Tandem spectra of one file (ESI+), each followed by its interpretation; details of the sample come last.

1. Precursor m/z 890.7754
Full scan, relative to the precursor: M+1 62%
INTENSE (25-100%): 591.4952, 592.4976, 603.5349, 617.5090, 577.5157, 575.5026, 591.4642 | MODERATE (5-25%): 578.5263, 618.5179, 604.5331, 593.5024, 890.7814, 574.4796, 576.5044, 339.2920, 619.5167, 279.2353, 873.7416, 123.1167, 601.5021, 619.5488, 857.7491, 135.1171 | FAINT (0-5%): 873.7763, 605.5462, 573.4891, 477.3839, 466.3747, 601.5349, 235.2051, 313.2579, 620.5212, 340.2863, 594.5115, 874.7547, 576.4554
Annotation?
Composition C55H104NO7+; not identified further. Class: Glycerolipids. Estimated probability 0.99. tR 449 s. CE 20.
Assigned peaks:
  575.5026 C37H67O4+
  577.5157 C37H69O4+
  591.4642 C36H63O6+
  591.4952 C37H67O5+
  592.4976 C36H66NO5+
  601.5021 C35H69O7+
  603.5349 C39H71O4+
  604.5331 C38H70NO4+
  618.5179 C39H70O5+•
  619.5488 C36H75O7+
  890.7814 precursor

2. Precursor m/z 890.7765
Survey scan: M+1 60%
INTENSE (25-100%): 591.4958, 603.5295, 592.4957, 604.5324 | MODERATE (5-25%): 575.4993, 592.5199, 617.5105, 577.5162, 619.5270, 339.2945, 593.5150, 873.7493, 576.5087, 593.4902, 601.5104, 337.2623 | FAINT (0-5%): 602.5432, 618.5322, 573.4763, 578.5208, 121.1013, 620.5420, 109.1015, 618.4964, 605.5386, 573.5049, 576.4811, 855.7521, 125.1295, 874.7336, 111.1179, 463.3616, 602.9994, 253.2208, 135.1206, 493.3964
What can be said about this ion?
Composition C55H104NO7+; not identified further. Class: Glycerolipids. Estimated probability 0.99. tR 451 s. CE 20.
Assigned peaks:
  577.5162 C37H69O4+
  591.4958 C37H67O5+
  592.4957 C36H66NO5+
  593.5150 C37H69O5+
  604.5324 C38H70NO4+
  617.5105 C39H69O5+
  618.5322 C35H72NO7+
  619.5270 C39H71O5+
  873.7493 C55H101O7+ loss of NH3

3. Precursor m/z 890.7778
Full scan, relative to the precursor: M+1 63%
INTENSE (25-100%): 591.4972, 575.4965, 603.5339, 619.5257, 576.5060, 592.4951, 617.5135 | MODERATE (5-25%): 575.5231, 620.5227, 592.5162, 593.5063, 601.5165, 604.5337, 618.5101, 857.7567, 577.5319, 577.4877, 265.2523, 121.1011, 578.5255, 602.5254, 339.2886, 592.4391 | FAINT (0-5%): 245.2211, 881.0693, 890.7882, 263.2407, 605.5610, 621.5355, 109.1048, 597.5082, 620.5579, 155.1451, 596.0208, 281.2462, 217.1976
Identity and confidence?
Composition C55H104NO7+; not identified further. Class: Glycerolipids. Estimated probability 0.99. tR 444 s. CE 20.
Assigned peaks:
  265.2523 C18H33O+
  339.2886 C21H39O3+
  575.5231 C34H71O6+
  591.4972 C37H67O5+
  592.4951 C36H66NO5+
  592.5162 C33H70NO7+
  601.5165 C39H69O4+
  603.5339 C39H71O4+
  604.5337 C38H70NO4+
  617.5135 C39H69O5+
  618.5101 C38H68NO5+
  619.5257 C39H71O5+
  620.5227 C38H70NO5+
  890.7882 precursor

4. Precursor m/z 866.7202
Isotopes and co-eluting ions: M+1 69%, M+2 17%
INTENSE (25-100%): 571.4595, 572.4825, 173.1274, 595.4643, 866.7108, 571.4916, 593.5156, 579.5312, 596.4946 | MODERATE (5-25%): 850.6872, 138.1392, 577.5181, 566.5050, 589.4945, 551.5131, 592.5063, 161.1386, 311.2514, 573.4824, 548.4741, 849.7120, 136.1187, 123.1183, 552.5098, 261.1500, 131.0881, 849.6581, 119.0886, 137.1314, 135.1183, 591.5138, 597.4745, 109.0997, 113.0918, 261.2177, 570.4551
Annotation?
Composition C55H96NO6+; not identified further. Class: Glycerolipids. Estimated probability 0.93. tR 453 s. CE 20.
Assigned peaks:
  137.1314 C10H17+
  261.1500 C16H21O3+
  566.5050 C39H66O2+•
  570.4551 C36H60NO4+
  571.4595 C36H61NO4+•
  571.4916 C34H67O6+
  572.4825 C37H64O4+•
  577.5181 C37H69O4+
  579.5312 C37H71O4+
  589.4945 C41H65O2+
  591.5138 C41H67O2+
  593.5156 C37H69O5+
  850.6872 C54H92NO6+ loss of CH4

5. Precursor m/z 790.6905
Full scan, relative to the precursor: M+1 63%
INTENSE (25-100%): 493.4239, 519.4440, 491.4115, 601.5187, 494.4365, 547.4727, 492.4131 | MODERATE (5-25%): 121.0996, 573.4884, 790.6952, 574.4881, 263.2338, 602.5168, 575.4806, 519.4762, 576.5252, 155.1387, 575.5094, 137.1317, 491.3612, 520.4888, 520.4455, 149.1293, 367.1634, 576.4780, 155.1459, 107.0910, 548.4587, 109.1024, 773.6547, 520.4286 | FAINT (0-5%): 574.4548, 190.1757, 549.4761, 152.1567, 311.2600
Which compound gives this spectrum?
Level 3: TG 46:3 | C49H88O6 | [M+NH4]+. Only the total of carbons and double bonds is known. tR 450 s. CE 20.
Assigned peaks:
  137.1317 C10H17+
  491.4115 C31H55O4+
  493.4239 C31H57O4+
  519.4440 C33H59O4+
  519.4762 C34H63O3+
  547.4727 C35H63O4+
  573.4884 C37H65O4+
  601.5187 C39H69O4+
  602.5168 C38H68NO4+
  790.6952 precursor

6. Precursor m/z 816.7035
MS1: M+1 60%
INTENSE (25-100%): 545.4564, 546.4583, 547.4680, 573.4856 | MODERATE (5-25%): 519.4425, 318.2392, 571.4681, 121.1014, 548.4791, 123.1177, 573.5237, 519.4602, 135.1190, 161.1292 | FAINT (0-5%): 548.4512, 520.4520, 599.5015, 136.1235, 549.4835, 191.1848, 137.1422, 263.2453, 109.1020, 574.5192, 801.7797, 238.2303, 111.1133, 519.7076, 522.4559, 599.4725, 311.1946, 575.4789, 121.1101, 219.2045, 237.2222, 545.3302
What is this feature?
Level 3: TG 48:4 | C51H90O6 | [M+NH4]+. Sum composition; the individual chains are not resolved. tR 453 s. CE 20.
Assigned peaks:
  519.4425 C33H59O4+
  519.4602 C30H63O6+
  545.4564 C35H61O4+
  573.4856 C37H65O4+
  573.5237 C38H69O3+
  599.5015 C39H67O4+

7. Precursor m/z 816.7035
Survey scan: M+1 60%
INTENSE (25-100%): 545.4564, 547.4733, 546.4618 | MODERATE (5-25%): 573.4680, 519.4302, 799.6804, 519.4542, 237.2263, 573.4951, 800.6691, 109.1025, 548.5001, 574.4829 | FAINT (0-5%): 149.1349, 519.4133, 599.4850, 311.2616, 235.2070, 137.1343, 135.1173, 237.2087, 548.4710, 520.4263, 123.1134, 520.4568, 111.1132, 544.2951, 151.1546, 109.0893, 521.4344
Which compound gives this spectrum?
Lipid: TG 48:4 (C51H90O6, [M+NH4]+). Only the total of carbons and double bonds is known. tR 452 s. CE 20.
Assigned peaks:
  519.4302 C32H57NO4+•
  545.4564 C35H61O4+
  547.4733 C35H63O4+
  548.5001 C35H66NO3+
  574.4829 C36H64NO4+
  799.6804 C51H91O6+ loss of NH3

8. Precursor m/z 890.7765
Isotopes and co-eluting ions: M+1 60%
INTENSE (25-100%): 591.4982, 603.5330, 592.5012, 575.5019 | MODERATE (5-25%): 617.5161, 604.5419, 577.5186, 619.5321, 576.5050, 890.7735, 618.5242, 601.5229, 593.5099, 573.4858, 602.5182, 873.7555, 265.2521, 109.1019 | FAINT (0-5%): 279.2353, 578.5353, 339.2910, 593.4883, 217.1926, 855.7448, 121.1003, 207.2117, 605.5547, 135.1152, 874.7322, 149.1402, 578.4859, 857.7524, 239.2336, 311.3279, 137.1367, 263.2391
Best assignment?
Tentative composition C55H104NO7+. tR 450 s. CE 20.
Assigned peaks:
  109.1019 C8H13+
  265.2521 C18H33O+
  339.2910 C21H39O3+
  573.4858 C37H65O4+
  575.5019 C37H67O4+
  577.5186 C37H69O4+
  591.4982 C37H67O5+
  601.5229 C39H69O4+
  602.5182 C38H68NO4+
  603.5330 C39H71O4+
  604.5419 C39H72O4+•
  617.5161 C39H69O5+
  618.5242 C39H70O5+•
  619.5321 C39H71O5+
  855.7448 C55H99O6+ loss of H2O + NH3
  873.7555 C55H101O7+ loss of NH3
  890.7735 precursor

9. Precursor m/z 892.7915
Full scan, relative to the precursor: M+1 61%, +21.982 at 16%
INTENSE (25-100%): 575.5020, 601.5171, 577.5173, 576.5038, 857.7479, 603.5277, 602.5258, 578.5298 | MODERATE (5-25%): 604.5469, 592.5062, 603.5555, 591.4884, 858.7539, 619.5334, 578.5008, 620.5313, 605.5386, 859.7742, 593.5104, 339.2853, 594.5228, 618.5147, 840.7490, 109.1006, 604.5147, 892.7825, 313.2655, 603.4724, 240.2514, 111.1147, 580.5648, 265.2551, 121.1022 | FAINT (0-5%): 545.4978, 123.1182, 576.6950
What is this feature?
Composition C55H106NO7+; not identified further. Class: Glycerolipids. Estimated probability 1.00. tR 441 s. CE 20.
Assigned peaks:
  109.1006 C8H13+
  575.5020 C37H67O4+
  577.5173 C37H69O4+
  578.5008 C32H68NO7+
  580.5648 C37H74NO3+
  591.4884 C36H65NO5+•
  592.5062 C37H68O5+•
  602.5258 C39H70O4+•
  603.5555 C36H75O6+
  604.5147 C34H70NO7+
  619.5334 C39H71O5+
  840.7490 C54H98NO5+ loss of CH8O2

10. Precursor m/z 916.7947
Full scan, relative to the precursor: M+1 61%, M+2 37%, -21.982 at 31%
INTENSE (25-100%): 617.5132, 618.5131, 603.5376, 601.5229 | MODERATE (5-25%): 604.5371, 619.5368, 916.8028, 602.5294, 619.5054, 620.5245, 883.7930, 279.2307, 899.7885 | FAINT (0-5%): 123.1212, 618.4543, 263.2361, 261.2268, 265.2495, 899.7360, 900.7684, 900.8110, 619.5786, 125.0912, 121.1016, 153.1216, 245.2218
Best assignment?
Composition C57H106NO7+; not identified further. Class: Glycerolipids. Estimated probability 0.94. tR 452 s. CE 20.
Assigned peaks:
  263.2361 C18H31O+
  279.2307 C18H31O2+
  601.5229 C39H69O4+
  602.5294 C39H70O4+•
  603.5376 C39H71O4+
  617.5132 C39H69O5+
  618.5131 C38H68NO5+
  620.5245 C38H70NO5+
  916.8028 precursor

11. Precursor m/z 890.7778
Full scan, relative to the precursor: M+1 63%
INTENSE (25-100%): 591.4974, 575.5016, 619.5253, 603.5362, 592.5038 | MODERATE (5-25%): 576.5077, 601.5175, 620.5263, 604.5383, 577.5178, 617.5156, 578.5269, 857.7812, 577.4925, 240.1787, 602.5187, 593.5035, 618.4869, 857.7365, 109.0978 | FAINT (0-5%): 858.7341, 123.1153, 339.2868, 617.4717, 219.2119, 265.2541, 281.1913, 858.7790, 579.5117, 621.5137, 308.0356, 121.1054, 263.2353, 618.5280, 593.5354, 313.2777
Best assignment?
Tentative composition C55H104NO7+. tR 443 s. CE 20.
Assigned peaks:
  219.2119 C16H27+
  265.2541 C18H33O+
  281.1913 C20H25O+
  575.5016 C37H67O4+
  577.5178 C37H69O4+
  591.4974 C37H67O5+
  592.5038 C37H68O5+•
  601.5175 C39H69O4+
  603.5362 C39H71O4+
  617.5156 C39H69O5+

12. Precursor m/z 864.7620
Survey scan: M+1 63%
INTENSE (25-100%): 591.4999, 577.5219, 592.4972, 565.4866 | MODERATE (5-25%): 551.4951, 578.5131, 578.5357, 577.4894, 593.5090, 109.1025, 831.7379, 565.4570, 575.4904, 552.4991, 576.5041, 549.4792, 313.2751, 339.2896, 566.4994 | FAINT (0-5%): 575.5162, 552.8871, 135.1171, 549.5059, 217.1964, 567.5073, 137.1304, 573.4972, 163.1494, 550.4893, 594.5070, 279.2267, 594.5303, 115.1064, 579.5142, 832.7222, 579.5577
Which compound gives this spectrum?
Tentative composition C53H102NO7+. Estimated probability 0.85. tR 445 s. CE 20.
Assigned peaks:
  313.2751 C19H37O3+
  339.2896 C21H39O3+
  565.4866 C35H65O5+
  575.4904 C33H67O7+
  577.5219 C37H69O4+
  578.5131 C36H68NO4+
  591.4999 C37H67O5+
  592.4972 C36H66NO5+

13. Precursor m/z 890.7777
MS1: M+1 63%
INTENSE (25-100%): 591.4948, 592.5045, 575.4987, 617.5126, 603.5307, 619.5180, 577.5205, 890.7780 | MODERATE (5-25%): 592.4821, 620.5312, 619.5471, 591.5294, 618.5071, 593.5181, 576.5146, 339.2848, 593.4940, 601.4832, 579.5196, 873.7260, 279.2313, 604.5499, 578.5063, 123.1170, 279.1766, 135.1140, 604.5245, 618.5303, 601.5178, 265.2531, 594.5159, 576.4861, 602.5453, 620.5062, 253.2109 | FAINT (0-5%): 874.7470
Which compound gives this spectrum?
Composition C55H104NO7+; not identified further. Class: Glycerolipids. Estimated probability 0.99. tR 445 s. CE 20.
Assigned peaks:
  265.2531 C18H33O+
  279.2313 C18H31O2+
  576.4861 C32H66NO7+
  576.5146 C37H68O4+•
  577.5205 C37H69O4+
  591.4948 C37H67O5+
  592.5045 C37H68O5+•
  593.5181 C37H69O5+
  601.5178 C39H69O4+
  603.5307 C39H71O4+
  604.5499 C35H74NO6+
  617.5126 C39H69O5+
  618.5071 C38H68NO5+
  618.5303 C35H72NO7+
  619.5180 C38H69NO5+•
  619.5471 C36H75O7+
  874.7470 C54H100NO7+ loss of CH4
  890.7780 precursor

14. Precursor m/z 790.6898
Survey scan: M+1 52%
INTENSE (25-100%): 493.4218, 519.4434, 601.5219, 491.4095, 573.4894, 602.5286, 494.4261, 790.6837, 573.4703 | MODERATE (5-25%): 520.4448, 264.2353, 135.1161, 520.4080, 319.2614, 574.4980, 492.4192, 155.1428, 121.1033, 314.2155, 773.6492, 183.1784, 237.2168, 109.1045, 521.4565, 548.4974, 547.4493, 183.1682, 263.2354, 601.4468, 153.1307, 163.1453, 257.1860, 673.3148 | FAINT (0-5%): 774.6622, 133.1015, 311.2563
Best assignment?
[M+NH4]+ of TG 46:3, C49H88O6 (rule-based lipid annotation). Sum composition; the individual chains are not resolved. tR 448 s. CE 20.
Assigned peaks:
  133.1015 C10H13+
  155.1428 C10H19O+
  263.2354 C18H31O+
  311.2563 C19H35O3+
  319.2614 C21H35O2+
  491.4095 C31H55O4+
  492.4192 C31H56O4+•
  493.4218 C31H57O4+
  519.4434 C33H59O4+
  521.4565 C33H61O4+
  573.4894 C37H65O4+
  574.4980 C37H66O4+•
  601.5219 C39H69O4+
  602.5286 C39H70O4+•
  774.6622 C48H88NO6+ loss of CH4
  790.6837 precursor

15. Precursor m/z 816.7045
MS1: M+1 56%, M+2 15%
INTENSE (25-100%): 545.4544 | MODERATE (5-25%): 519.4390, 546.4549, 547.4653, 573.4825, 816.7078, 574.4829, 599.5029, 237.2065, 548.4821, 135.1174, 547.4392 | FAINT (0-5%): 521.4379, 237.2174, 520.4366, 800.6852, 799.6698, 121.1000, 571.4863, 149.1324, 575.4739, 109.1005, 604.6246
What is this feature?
Composition C51H94NO6+; not identified further. Class: Glycerolipids. Estimated probability 0.99. tR 454 s. CE 20.
Assigned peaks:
  519.4390 C33H59O4+
  520.4366 C32H58NO4+
  545.4544 C35H61O4+
  547.4392 C34H59O5+
  574.4829 C36H64NO4+
  599.5029 C39H67O4+
  816.7078 precursor

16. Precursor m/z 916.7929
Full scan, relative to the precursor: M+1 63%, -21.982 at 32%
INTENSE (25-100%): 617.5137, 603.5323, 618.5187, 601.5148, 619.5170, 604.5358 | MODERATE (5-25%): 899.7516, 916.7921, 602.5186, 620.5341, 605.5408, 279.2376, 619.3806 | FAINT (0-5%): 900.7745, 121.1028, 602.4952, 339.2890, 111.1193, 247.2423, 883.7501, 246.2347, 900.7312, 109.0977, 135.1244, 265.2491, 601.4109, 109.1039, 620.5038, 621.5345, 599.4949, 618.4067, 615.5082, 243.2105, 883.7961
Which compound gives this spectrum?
Composition C57H106NO7+; not identified further. Class: Glycerolipids. Estimated probability 1.00. tR 451 s. CE 20.
Assigned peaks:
  602.4952 C34H68NO7+
  603.5323 C39H71O4+
  617.5137 C39H69O5+
  619.5170 C38H69NO5+•
  620.5341 C39H72O5+•
  916.7921 precursor

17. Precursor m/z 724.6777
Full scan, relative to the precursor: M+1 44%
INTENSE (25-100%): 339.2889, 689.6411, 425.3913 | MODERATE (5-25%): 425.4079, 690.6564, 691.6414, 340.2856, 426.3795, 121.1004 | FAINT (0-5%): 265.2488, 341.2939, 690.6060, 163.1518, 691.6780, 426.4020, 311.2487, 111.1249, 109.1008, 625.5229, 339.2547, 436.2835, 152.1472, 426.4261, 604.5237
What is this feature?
Likely formula C45H86O5 ([M+NH4]+, ion C45H90NO5+). Class: Glycerolipids. Estimated probability 0.99. tR 450 s. CE 20.
Assigned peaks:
  339.2889 C21H39O3+
  340.2856 C20H38NO3+
  689.6411 C45H85O4+ loss of H2O + NH3

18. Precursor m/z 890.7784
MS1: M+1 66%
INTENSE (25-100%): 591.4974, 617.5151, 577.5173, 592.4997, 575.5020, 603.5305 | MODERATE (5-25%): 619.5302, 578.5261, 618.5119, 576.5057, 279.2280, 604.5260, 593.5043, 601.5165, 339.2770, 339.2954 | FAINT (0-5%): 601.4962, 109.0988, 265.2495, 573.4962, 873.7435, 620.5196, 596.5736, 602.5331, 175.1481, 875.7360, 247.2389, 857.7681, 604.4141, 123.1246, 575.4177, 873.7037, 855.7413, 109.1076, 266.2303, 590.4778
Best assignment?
[M+NH4]+ of C55H100O7. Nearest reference: TG 52:3;O; the fit is partial. Sum composition; the individual chains are not resolved. Class: triacylglycerol. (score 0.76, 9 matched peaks). tR 448 s. CE 20.
Assigned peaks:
  577.5173 C37H69O4+
  591.4974 C37H67O5+
  601.5165 C39H69O4+
  617.5151 C39H69O5+

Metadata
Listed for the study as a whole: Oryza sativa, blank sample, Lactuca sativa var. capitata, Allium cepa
Instrument: Waters Xevo G2 Q-Tof
Sample: tissue: fruit storage parenchyma(fruit flesh); organism: Persea americana
Study: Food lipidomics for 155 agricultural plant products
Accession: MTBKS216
